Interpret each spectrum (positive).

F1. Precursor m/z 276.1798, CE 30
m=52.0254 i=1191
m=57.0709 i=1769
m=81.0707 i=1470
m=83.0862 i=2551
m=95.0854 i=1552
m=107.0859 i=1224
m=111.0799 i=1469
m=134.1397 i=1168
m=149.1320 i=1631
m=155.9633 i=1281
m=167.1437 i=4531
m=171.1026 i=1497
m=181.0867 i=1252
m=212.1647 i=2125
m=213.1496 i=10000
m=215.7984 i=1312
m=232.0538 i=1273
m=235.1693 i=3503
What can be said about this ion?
Composition C13H26NO5+; not identified further. Estimated probability 0.94. Eluted at 12.1 min.

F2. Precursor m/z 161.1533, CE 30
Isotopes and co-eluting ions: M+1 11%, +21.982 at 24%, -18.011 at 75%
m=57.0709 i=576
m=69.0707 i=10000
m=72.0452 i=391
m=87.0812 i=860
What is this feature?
C9H21O2+; most likely C9H20O2 as [M+H]+. No structure assigned. Estimated probability 0.98. Eluted at 11.4 min.

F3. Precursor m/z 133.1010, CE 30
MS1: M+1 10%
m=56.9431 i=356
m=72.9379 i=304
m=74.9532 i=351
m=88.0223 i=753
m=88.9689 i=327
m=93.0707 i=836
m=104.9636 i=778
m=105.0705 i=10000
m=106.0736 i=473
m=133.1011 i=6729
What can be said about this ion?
Composition C10H13+; not identified further. Estimated probability 0.99. Eluted at 11.8 min.

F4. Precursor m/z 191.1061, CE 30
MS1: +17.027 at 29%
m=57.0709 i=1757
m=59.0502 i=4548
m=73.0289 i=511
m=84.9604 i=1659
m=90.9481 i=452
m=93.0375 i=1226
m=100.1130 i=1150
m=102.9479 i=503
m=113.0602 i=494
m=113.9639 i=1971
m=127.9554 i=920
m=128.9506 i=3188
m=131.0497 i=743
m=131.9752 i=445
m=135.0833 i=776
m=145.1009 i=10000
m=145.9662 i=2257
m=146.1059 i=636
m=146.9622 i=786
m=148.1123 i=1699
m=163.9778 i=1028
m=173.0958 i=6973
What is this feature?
Composition C12H15O2+; not identified further. Estimated probability 1.00. Eluted at 12.0 min.
Possible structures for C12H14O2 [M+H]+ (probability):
- Butylphthalide, CCCCC1OC(=O)c2ccccc21 0.26
- 3,5-dimethyl-5-phenyloxolan-2-one, CC1CC(C)(c2ccccc2)OC1=O 0.05
- 3-propan-2-yl-3,4-dihydroisochromen-1-one, CC(C)C1Cc2ccccc2C(=O)O1 0.04
- not listed 0.65

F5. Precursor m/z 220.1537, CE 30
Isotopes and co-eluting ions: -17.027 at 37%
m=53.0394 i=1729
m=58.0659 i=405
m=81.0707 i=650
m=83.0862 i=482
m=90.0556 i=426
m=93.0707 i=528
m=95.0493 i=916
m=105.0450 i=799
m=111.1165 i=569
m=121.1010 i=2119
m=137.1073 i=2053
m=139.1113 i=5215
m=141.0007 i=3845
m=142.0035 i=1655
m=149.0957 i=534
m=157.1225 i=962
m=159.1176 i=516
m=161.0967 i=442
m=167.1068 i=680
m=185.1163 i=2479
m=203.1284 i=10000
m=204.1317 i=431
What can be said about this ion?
C10H22NO4+; most likely C10H18O4 as [M+NH4]+. No structure assigned. Estimated probability 0.98. Eluted at 11.2 min.
Possible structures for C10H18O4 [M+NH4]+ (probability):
- Sebacic acid, O=C(O)CCCCCCCCC(=O)O 0.06
- not listed 0.94

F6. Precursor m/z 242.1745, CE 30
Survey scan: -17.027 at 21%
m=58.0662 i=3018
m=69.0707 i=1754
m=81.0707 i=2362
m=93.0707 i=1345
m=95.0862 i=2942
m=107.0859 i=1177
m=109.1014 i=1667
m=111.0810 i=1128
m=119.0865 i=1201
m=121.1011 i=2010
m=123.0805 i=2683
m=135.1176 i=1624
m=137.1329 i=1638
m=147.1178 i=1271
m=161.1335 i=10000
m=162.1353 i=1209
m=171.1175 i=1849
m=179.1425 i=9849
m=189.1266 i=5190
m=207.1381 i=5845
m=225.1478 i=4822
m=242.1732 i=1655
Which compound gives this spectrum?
Composition C13H24NO3+; not identified further. Estimated probability 0.99. Eluted at 10.6 min.

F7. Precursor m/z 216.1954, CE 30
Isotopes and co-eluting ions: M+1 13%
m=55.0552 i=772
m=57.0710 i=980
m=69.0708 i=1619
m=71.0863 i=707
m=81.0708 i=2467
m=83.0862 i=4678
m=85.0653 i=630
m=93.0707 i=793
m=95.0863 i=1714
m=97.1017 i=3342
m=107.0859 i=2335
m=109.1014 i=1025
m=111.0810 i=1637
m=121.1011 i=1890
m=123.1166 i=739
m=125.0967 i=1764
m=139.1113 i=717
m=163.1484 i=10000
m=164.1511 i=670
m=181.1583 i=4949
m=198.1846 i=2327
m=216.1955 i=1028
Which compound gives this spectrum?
Composition C12H26NO2+; not identified further. Estimated probability 1.00. Eluted at 12.2 min.

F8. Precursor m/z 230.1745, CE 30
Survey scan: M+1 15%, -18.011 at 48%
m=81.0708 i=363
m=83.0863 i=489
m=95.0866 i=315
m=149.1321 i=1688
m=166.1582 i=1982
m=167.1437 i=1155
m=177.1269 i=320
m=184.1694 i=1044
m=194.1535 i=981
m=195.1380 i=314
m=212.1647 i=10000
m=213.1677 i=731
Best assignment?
C12H24NO3+; most likely C12H23NO3 as [M+H]+. No structure assigned. Estimated probability 0.98. Eluted at 11.8 min.
Possible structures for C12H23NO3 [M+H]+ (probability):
- 12-amino-12-oxododecanoic acid, NC(=O)CCCCCCCCCCC(=O)O (in silico) 0.21
- not listed 0.79

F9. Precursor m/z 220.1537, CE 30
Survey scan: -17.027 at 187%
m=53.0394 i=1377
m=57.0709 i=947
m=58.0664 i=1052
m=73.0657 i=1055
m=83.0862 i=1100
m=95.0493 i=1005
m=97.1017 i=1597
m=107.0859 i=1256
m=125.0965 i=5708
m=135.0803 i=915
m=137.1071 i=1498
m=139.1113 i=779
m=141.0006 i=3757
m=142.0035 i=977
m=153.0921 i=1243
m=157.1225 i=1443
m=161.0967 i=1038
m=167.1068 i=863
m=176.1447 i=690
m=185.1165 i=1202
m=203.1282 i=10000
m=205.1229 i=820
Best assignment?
C10H22NO4+; most likely C10H18O4 as [M+NH4]+. No structure assigned. Estimated probability 0.97. Eluted at 11.7 min.
Possible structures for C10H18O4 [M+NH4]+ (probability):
- COC(=O)CCCCCCCC(=O)O 0.11
- Sebacic acid, O=C(O)CCCCCCCCC(=O)O 0.06
- not listed 0.83

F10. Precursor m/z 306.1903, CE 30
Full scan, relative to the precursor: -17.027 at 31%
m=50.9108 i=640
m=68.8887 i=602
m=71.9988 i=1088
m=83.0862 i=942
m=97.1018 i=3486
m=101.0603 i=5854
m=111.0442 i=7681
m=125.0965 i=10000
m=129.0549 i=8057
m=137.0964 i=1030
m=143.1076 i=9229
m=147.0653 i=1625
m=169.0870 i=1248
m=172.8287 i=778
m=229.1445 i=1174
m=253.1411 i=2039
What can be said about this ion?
Composition C14H28NO6+; not identified further. Estimated probability 1.00. Eluted at 12.1 min.

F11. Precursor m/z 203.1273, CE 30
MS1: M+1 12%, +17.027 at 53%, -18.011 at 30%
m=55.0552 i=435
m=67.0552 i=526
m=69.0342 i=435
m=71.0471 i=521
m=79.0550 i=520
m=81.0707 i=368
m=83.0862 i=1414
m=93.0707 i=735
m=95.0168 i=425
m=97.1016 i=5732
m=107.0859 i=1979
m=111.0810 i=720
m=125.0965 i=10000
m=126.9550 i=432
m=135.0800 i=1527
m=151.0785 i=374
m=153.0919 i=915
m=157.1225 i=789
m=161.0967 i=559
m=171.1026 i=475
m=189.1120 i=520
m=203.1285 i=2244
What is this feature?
Composition C10H19O4+; not identified further. Possibly formed in the source. Estimated probability 1.00. Possibly an in-source product of F9. Eluted at 11.7 min.

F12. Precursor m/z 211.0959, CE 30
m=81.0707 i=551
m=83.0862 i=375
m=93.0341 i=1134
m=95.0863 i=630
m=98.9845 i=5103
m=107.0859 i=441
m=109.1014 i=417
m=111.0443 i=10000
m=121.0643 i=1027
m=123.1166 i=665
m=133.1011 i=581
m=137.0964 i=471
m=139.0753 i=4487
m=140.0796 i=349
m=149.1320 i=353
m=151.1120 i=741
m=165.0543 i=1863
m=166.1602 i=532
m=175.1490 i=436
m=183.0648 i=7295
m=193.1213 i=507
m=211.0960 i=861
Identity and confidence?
C11H15O4+; most likely C11H14O4 as [M+H]+. No structure assigned. Estimated probability 0.99. Eluted at 11.8 min.

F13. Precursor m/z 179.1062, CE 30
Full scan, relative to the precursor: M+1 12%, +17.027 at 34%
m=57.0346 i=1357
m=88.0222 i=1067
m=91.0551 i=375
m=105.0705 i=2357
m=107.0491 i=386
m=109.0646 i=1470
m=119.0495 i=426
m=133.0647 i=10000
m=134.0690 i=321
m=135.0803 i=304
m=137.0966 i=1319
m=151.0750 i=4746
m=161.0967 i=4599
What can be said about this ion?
C11H15O2+; most likely C11H14O2 as [M+H]+. No structure assigned. Estimated probability 0.97. Eluted at 11.2 min.

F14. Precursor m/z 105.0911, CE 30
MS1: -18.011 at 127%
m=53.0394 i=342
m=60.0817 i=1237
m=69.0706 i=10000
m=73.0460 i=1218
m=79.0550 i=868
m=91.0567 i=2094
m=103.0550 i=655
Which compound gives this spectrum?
C5H13O2+; most likely C5H12O2 as [M+H]+. No structure assigned. Estimated probability 0.94. Eluted at 11.4 min.
Possible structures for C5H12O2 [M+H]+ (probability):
- neopentyl glycol, CC(C)(CO)CO 0.35
- 1,5-Pentanediol, OCCCCCO 0.06
- CC(O)CC(C)O 0.03
- 3-methylbutane-1,2-diol, CC(C)C(O)CO 0.03
- pentane-1,2-diol, CCCC(O)CO 0.03
- not listed 0.50

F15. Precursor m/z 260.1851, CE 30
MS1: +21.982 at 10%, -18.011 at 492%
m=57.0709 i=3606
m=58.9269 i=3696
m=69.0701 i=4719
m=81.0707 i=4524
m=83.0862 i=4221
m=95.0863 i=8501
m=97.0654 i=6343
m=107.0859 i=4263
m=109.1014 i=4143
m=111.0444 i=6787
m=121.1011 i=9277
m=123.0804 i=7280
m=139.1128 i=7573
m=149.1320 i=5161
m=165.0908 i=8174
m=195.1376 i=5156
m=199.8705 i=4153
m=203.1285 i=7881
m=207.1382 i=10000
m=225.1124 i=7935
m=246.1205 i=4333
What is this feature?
Composition C13H26NO4+; not identified further. Estimated probability 0.98. Eluted at 10.7 min.

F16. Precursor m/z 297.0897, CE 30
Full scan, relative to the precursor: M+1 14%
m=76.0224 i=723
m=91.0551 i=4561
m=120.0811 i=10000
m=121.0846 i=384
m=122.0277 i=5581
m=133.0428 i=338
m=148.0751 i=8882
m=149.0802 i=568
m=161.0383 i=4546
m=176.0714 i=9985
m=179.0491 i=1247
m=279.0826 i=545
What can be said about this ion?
C13H17N2O4S+; most likely C13H16N2O4S as [M+H]+. No structure assigned. Estimated probability 1.00. Eluted at 10.9 min.
Possible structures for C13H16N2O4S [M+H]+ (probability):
- O=C(Cc1ccccc1)NCC(=O)NC(CS)C(=O)O (in silico) 0.22
- not listed 0.78

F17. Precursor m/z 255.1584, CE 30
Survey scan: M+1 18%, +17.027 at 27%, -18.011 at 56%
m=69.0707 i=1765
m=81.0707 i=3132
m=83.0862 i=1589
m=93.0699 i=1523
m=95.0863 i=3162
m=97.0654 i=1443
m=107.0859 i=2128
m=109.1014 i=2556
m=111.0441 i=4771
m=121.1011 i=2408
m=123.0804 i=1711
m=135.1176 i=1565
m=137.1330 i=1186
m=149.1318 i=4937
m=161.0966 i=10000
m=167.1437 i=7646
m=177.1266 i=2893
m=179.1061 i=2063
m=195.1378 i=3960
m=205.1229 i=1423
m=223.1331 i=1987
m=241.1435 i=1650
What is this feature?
Composition C14H23O4+; not identified further. Estimated probability 0.99. Eluted at 11.3 min.

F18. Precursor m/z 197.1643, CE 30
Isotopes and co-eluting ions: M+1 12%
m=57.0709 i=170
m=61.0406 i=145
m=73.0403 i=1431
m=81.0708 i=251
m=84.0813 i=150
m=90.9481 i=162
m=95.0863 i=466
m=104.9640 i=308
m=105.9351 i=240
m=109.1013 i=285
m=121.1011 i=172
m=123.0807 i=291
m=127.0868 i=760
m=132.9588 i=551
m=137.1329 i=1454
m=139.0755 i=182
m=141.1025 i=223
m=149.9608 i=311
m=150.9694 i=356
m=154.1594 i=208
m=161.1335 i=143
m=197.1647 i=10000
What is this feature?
C11H21N2O+; most likely C11H20N2O as [M+H]+. No structure assigned. Estimated probability 0.93. Eluted at 12.1 min.
Possible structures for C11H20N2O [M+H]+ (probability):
- CC(C)=CCCC(C)=CCNC(N)=O (in silico) 0.06
- 7,7,9-trimethyl-1-oxa-3-azaspiro[4.5]dec-2-en-2-amine, CC1CC(C)(C)CC2(CN=C(N)O2)C1 0.05
- not listed 0.89

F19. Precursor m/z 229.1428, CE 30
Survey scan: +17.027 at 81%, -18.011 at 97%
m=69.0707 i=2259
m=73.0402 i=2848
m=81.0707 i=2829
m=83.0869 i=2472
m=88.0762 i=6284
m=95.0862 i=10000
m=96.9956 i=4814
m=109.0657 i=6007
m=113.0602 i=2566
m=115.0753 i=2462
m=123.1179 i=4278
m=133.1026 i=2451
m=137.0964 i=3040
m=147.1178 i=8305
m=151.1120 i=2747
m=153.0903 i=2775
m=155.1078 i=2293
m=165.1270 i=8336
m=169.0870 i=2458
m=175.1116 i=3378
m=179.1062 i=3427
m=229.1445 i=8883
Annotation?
C12H21O4+; most likely C12H20O4 as [M+H]+. No structure assigned. Estimated probability 0.96. Eluted at 11.2 min.

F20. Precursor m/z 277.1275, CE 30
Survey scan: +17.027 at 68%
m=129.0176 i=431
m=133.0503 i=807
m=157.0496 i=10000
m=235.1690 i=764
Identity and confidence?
[M+H]+, C12H20O7, CCOC(=O)CC(O)(CC(=O)OCC)C(=O)OCC, Triethyl citrate [level 2]. Eluted at 10.8 min.

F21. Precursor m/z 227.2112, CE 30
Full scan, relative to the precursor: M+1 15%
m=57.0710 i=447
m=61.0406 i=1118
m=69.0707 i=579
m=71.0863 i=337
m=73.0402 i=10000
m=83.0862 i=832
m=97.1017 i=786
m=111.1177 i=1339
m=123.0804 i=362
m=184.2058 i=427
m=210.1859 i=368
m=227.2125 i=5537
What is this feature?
C13H27N2O+; most likely C13H26N2O as [M+H]+. No structure assigned. Estimated probability 0.70. Eluted at 11.7 min.

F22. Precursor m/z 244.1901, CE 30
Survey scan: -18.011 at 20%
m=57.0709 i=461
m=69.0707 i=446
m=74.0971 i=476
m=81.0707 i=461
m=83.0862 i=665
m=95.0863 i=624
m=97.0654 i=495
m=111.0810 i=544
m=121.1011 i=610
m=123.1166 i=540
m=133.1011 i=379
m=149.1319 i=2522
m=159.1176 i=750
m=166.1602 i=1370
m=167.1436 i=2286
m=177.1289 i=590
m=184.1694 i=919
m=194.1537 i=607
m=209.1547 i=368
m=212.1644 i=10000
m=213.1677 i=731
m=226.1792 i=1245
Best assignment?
C13H26NO3+; most likely C13H25NO3 as [M+H]+. No structure assigned. Likely class: Fatty Acyls. Estimated probability 0.97. Eluted at 11.9 min.

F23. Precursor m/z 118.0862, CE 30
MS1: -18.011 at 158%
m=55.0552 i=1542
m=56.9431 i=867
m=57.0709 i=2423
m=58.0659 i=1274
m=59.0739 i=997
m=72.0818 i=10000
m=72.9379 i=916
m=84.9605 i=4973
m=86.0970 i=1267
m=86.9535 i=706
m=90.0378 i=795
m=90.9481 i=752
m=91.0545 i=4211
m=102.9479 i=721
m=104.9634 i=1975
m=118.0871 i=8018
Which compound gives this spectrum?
Composition C5H12NO2+; not identified further. Estimated probability 1.00. Eluted at 11.8 min.

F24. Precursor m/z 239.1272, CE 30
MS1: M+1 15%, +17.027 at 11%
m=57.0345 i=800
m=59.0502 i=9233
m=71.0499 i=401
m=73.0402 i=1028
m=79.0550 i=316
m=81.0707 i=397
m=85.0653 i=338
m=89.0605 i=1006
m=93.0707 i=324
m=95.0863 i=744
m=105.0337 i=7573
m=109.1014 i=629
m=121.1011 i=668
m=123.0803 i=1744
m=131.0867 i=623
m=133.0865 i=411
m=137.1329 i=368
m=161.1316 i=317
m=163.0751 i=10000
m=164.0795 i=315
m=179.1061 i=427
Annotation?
C13H19O4+; most likely C13H18O4 as [M+H]+. No structure assigned. Likely class: Benzene and substituted derivatives. Estimated probability 0.96. Eluted at 12.1 min.
Possible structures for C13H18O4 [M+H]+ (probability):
- 1-(2-hydroxypropoxy)propan-2-yl benzoate, CC(O)COCC(C)OC(=O)c1ccccc1 0.10
- not listed 0.90

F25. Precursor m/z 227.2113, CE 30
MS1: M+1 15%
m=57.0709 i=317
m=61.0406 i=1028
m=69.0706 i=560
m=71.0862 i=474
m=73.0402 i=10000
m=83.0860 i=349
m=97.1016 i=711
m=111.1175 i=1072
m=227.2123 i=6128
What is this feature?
C13H27N2O+; most likely C13H26N2O as [M+H]+. No structure assigned. Estimated probability 0.70. Eluted at 12.1 min.

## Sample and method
Organism or sample type: Homo sapiens
MS platform: Agilent 6545 QTOF
Extract: 80% methanol
Strain: MDA-MB-231
Material: breast cancer cells
Genotype: control (empty vector)
Sample: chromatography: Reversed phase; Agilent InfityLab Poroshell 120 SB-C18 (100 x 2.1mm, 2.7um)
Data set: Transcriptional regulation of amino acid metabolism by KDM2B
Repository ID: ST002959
